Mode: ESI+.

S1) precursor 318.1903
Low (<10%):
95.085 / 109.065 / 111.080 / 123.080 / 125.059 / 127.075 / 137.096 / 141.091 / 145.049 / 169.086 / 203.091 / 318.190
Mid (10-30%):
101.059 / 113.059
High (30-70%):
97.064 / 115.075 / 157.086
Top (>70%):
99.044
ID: Ion formula C15H28NO6+; adduct and structure open. Retention time: 2.4 min.
Annotated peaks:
  318.190 = precursor
  203.091 = C9H15O5+
  169.086 = C9H13O3+
  157.086 = C8H13O3+
  145.049 = C6H9O4+
  141.091 = C8H13O2+
  137.096 = C9H13O+
  127.075 = C7H11O2+
  125.059 = C7H9O2+
  123.080 = C8H11O+
  115.075 = C6H11O2+
  113.059 = C6H9O2+
  111.080 = C7H11O+
  109.065 = C7H9O+
  101.059 = C5H9O2+
  99.044 = C5H7O2+
  97.064 = C6H9O+
  95.085 = C7H11+

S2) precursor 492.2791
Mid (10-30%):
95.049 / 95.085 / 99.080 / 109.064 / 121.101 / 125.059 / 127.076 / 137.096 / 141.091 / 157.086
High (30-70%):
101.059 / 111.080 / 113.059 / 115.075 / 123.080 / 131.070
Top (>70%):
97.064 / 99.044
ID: Ion formula C23H42NO10+; adduct and structure open. Retention time: 2.4 min.
Annotated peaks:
  157.086 = C8H13O3+
  141.091 = C8H13O2+
  137.096 = C9H13O+
  131.070 = C6H11O3+
  127.076 = C7H11O2+
  125.059 = C7H9O2+
  123.080 = C8H11O+
  121.101 = C9H13+
  115.075 = C6H11O2+
  113.059 = C6H9O2+
  111.080 = C7H11O+
  109.064 = C7H9O+
  101.059 = C5H9O2+
  99.080 = C6H11O+
  99.044 = C5H7O2+
  97.064 = C6H9O+
  95.085 = C7H11+
  95.049 = C6H7O+

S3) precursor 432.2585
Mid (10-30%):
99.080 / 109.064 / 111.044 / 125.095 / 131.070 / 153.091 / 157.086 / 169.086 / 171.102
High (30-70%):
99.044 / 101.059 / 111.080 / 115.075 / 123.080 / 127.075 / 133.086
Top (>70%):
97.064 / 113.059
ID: Formula only (level 4): C21H34O8, [M+NH4]+. Retention time: 2.5 min.
Annotated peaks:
  171.102 = C9H15O3+
  169.086 = C9H13O3+
  157.086 = C8H13O3+
  153.091 = C9H13O2+
  133.086 = C6H13O3+
  131.070 = C6H11O3+
  127.075 = C7H11O2+
  125.095 = C8H13O+
  123.080 = C8H11O+
  115.075 = C6H11O2+
  113.059 = C6H9O2+
  111.080 = C7H11O+
  111.044 = C6H7O2+
  109.064 = C7H9O+
  101.059 = C5H9O2+
  99.080 = C6H11O+
  99.044 = C5H7O2+
  97.064 = C6H9O+

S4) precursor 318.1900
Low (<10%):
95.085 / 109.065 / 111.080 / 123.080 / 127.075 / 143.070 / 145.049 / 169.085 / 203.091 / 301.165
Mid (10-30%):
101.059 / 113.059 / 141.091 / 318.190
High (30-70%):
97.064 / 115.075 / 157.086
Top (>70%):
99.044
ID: Likely formula C15H24O6 ([M+NH4]+, ion C15H28NO6+). Retention time: 2.6 min.
Annotated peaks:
  318.190 = precursor
  301.165 = C15H25O6+ (NH3 lost)
  203.091 = C9H15O5+
  169.085 = C9H13O3+
  157.086 = C8H13O3+
  145.049 = C6H9O4+
  143.070 = C7H11O3+
  141.091 = C8H13O2+
  127.075 = C7H11O2+
  123.080 = C8H11O+
  115.075 = C6H11O2+
  113.059 = C6H9O2+
  111.080 = C7H11O+
  109.065 = C7H9O+
  101.059 = C5H9O2+
  99.044 = C5H7O2+
  97.064 = C6H9O+
  95.085 = C7H11+

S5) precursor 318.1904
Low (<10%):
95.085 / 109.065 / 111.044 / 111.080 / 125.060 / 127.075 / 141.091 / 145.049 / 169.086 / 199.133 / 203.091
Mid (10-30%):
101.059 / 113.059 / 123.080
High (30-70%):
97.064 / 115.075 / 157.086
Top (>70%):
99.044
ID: Ion formula C15H28NO6+; adduct and structure open. Retention time: 2.8 min.
Annotated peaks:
  203.091 = C9H15O5+
  199.133 = C11H19O3+
  169.086 = C9H13O3+
  157.086 = C8H13O3+
  145.049 = C6H9O4+
  141.091 = C8H13O2+
  127.075 = C7H11O2+
  125.060 = C7H9O2+
  123.080 = C8H11O+
  115.075 = C6H11O2+
  113.059 = C6H9O2+
  111.080 = C7H11O+
  111.044 = C6H7O2+
  109.065 = C7H9O+
  101.059 = C5H9O2+
  99.044 = C5H7O2+
  97.064 = C6H9O+
  95.085 = C7H11+

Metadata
Instrument: LTQ Velos ETD
Study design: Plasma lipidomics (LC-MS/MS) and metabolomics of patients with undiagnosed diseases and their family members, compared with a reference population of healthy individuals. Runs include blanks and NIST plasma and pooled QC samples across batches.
Run type: blank
Method: LC-MS/MS lipidomics, positive mode
Title: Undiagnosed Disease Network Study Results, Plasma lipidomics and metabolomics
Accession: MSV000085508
